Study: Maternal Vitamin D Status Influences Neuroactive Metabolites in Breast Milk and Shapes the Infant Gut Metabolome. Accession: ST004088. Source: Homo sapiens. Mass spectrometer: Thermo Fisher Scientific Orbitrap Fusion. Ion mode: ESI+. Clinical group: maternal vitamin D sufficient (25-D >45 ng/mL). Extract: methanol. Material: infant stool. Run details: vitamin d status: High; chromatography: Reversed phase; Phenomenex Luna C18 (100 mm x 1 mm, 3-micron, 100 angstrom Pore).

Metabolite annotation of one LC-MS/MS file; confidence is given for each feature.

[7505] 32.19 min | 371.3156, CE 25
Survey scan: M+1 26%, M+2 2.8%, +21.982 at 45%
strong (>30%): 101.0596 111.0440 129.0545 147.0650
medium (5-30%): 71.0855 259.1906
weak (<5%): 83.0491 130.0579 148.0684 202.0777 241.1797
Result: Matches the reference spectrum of Di(2-ethylhexyl) adipate. Formula C22H42O4, ion [M+H]+, structure CCCCC(CC)COC(=O)CCCCC(=O)OCC(CC)CCCC.
Annotated peaks: 71.0855: C5H11+; 101.0596: C5H9O2+; 111.0440: C6H7O2+; 129.0545: C6H9O3+; 147.0650: C6H11O4+; 241.1797: C14H25O3+ (*C(=O)CCCCC(=O)OCC(CC)CCCC); 259.1906: C14H27O4+ (*OC(=O)CCCCC(=O)OCC(CC)CCCC)

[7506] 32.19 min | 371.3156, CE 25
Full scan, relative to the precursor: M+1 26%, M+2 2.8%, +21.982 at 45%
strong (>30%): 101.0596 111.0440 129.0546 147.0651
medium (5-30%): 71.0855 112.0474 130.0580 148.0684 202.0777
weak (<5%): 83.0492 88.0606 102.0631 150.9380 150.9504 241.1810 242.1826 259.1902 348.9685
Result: Level 3: C22H42O4 | [M+H]+ | Di(2-ethylhexyl) adipate or isomer | CCCCC(CC)COC(=O)CCCCC(=O)OCC(CC)CCCC.
Annotated peaks: 71.0855: C5H11+; 83.0492: C5H7O+; 101.0596: C5H9O2+; 111.0440: C6H7O2+; 129.0546: C6H9O3+; 147.0651: C6H11O4+; 259.1902: C14H27O4+

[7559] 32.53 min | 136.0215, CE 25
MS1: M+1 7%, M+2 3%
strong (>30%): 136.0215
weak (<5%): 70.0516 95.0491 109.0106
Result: The ion is C7H6NS+.
Annotated peaks: 109.0106: C6H5S+ (loss of HCN); 136.0215: C7H6NS+ precursor

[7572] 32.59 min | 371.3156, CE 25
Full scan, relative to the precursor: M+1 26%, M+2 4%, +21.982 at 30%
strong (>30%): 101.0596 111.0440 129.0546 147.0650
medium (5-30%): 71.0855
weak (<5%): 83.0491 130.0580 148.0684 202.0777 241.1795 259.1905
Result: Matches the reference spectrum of Di(2-ethylhexyl) adipate. Formula C22H42O4, ion [M+H]+, structure CCCCC(CC)COC(=O)CCCCC(=O)OCC(CC)CCCC.
Annotated peaks: 71.0855: C5H11+; 83.0491: C5H7O+; 101.0596: C5H9O2+; 111.0440: C6H7O2+; 129.0546: C6H9O3+; 147.0650: C6H11O4+; 241.1795: C14H25O3+ (*C(=O)CCCCC(=O)OCC(CC)CCCC); 259.1905: C14H27O4+ (*OC(=O)CCCCC(=O)OCC(CC)CCCC)

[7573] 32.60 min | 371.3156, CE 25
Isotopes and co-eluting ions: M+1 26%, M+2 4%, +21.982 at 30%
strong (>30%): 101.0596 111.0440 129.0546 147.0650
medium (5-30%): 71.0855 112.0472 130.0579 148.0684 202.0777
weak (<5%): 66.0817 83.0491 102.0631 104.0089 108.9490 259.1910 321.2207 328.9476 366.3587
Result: Formula C22H42O4, ion [M+H]+. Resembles Di(2-ethylhexyl) adipate (CCCCC(CC)COC(=O)CCCCC(=O)OCC(CC)CCCC) but not peak for peak; possibly an isomer.
Annotated peaks: 71.0855: C5H11+; 83.0491: C5H7O+; 101.0596: C5H9O2+; 111.0440: C6H7O2+; 129.0546: C6H9O3+; 147.0650: C6H11O4+; 259.1910: C14H27O4+

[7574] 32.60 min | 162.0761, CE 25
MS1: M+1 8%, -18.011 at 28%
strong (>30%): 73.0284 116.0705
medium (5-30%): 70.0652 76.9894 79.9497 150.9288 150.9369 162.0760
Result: The ion is C6H12NO4+.
Annotated peaks: 70.0652: C4H8N+ (loss of C2H4O4); 73.0284: C3H5O2+ (loss of C3H7NO2); 116.0705: C5H10NO2+ (loss of CH2O2); 162.0760: C6H12NO4+ precursor

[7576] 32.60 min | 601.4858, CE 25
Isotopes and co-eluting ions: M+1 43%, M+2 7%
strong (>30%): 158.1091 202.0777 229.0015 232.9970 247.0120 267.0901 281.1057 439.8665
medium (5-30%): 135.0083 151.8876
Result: No annotation.

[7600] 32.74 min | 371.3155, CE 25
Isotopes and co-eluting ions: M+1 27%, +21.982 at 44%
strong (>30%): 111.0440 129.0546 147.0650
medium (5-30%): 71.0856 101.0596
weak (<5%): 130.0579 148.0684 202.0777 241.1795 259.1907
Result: [M+H]+, C22H42O4, CCCCC(CC)COC(=O)CCCCC(=O)OCC(CC)CCCC, Di(2-ethylhexyl) adipate [level 2].
Annotated peaks: 71.0856: C5H11+; 101.0596: C5H9O2+; 111.0440: C6H7O2+; 129.0546: C6H9O3+; 147.0650: C6H11O4+; 241.1795: C14H25O3+ (*C(=O)CCCCC(=O)OCC(CC)CCCC); 259.1907: C14H27O4+ (*OC(=O)CCCCC(=O)OCC(CC)CCCC)

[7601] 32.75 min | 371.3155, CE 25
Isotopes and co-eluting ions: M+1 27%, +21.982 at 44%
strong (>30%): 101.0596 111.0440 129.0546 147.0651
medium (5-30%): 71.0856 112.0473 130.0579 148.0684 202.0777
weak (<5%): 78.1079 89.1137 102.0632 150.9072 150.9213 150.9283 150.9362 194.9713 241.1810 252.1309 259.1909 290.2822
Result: C22H42O4, [M+H]+: Di(2-ethylhexyl) adipate or an isomer (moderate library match). CCCCC(CC)COC(=O)CCCCC(=O)OCC(CC)CCCC.
Annotated peaks: 71.0856: C5H11+; 101.0596: C5H9O2+; 111.0440: C6H7O2+; 129.0546: C6H9O3+; 147.0651: C6H11O4+; 259.1909: C14H27O4+

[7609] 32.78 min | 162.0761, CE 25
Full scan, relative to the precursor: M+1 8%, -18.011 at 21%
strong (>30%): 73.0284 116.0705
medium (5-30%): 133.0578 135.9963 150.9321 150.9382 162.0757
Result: The ion is C6H12NO4+.
Annotated peaks: 73.0284: C3H5O2+ (loss of C3H7NO2); 116.0705: C5H10NO2+ (loss of CH2O2); 162.0757: C6H12NO4+ precursor

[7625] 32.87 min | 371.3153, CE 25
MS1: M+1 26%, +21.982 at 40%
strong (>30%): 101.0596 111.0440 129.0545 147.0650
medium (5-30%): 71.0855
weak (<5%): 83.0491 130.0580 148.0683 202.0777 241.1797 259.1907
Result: Level 2: Di(2-ethylhexyl) adipate | C22H42O4 | [M+H]+ | CCCCC(CC)COC(=O)CCCCC(=O)OCC(CC)CCCC.
Annotated peaks: 71.0855: C5H11+; 101.0596: C5H9O2+; 111.0440: C6H7O2+; 129.0545: C6H9O3+; 147.0650: C6H11O4+; 241.1797: C14H25O3+ (*C(=O)CCCCC(=O)OCC(CC)CCCC); 259.1907: C14H27O4+ (*OC(=O)CCCCC(=O)OCC(CC)CCCC)

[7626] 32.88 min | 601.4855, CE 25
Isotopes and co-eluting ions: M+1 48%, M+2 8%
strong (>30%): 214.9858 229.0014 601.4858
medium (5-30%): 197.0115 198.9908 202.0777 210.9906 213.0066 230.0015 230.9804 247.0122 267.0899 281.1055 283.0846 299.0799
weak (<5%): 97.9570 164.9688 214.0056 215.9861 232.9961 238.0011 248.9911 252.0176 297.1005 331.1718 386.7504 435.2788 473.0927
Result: Unknown.

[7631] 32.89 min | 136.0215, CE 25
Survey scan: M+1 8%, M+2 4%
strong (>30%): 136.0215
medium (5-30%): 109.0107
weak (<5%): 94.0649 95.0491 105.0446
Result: The ion is C7H6NS+.
Annotated peaks: 109.0107: C6H5S+ (loss of HCN); 136.0215: C7H6NS+ precursor

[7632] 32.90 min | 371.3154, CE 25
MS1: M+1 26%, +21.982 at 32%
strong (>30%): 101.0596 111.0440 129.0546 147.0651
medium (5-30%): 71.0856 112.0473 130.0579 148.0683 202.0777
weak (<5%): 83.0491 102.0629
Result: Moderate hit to Di(2-ethylhexyl) adipate, CCCCC(CC)COC(=O)CCCCC(=O)OCC(CC)CCCC; C22H42O4 as [M+H]+. The formula is firmer than the structure.
Annotated peaks: 71.0856: C5H11+; 83.0491: C5H7O+; 101.0596: C5H9O2+; 111.0440: C6H7O2+; 129.0546: C6H9O3+; 147.0651: C6H11O4+

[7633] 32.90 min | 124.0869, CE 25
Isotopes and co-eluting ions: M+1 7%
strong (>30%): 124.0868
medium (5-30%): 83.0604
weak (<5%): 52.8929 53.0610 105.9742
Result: The ion is C6H10N3+.
Annotated peaks: 83.0604: C4H7N2+ (loss of C2H3N); 124.0868: C6H10N3+ precursor

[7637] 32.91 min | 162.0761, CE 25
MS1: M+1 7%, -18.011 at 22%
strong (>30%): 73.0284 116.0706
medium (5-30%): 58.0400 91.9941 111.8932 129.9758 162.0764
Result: The ion is C6H12NO4+.
Annotated peaks: 73.0284: C3H5O2+ (loss of C3H7NO2); 116.0706: C5H10NO2+ (loss of CH2O2); 162.0764: C6H12NO4+ precursor

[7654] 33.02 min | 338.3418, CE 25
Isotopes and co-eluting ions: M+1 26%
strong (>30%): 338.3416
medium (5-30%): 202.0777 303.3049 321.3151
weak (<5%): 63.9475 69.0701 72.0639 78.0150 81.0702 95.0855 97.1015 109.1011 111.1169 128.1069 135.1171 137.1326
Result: The ion is C22H44NO+.
Annotated peaks: 69.0701: C5H9+; 81.0702: C6H9+; 95.0855: C7H11+; 97.1015: C7H13+; 109.1011: C8H13+; 111.1169: C8H15+; 128.1069: C7H14NO+; 135.1171: C10H15+; 137.1326: C10H17+; 303.3049: C22H39+ (loss of H2O + NH3); 321.3151: C22H41O+ (loss of NH3); 338.3416: C22H44NO+ precursor

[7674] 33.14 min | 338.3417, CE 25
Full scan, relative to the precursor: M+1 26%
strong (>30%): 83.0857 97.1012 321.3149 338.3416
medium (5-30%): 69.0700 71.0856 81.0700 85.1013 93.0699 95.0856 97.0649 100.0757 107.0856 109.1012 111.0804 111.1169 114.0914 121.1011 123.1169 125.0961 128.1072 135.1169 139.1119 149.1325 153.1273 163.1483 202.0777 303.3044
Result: [M+H]+ of FA 22:1 amide, C22H43NO; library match, given at the level the spectrum supports.
Annotated peaks: 69.0700: C5H9+; 71.0856: C5H11+; 81.0700: C6H9+; 83.0857: C6H11+; 85.1013: C6H13+; 93.0699: C7H9+; 95.0856: C7H11+; 97.0649: C6H9O+; 97.1012: C7H13+; 100.0757: C5H10NO+; 107.0856: C8H11+; 109.1012: C8H13+; 111.0804: C7H11O+; 111.1169: C8H15+; 114.0914: C6H12NO+; 121.1011: C9H13+; 123.1169: C9H15+; 125.0961: C8H13O+; 128.1072: C7H14NO+; 135.1169: C10H15+; 139.1119: C9H15O+; 149.1325: C11H17+; 153.1273: C10H17O+; 163.1483: C12H19+; 303.3044: C22H39+ (loss of H2O + NH3); 321.3149: C22H41O+ (loss of NH3); 338.3416: C22H44NO+ precursor

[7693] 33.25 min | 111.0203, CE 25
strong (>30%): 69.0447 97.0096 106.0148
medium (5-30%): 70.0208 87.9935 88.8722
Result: No confident match or formula.

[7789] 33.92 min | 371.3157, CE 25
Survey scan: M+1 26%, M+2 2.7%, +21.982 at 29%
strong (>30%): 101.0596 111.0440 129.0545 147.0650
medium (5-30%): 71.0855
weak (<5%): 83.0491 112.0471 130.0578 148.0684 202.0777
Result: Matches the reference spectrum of Di(2-ethylhexyl) adipate. Formula C22H42O4, ion [M+H]+, structure CCCCC(CC)COC(=O)CCCCC(=O)OCC(CC)CCCC.
Annotated peaks: 71.0855: C5H11+; 101.0596: C5H9O2+; 111.0440: C6H7O2+; 129.0545: C6H9O3+; 147.0650: C6H11O4+
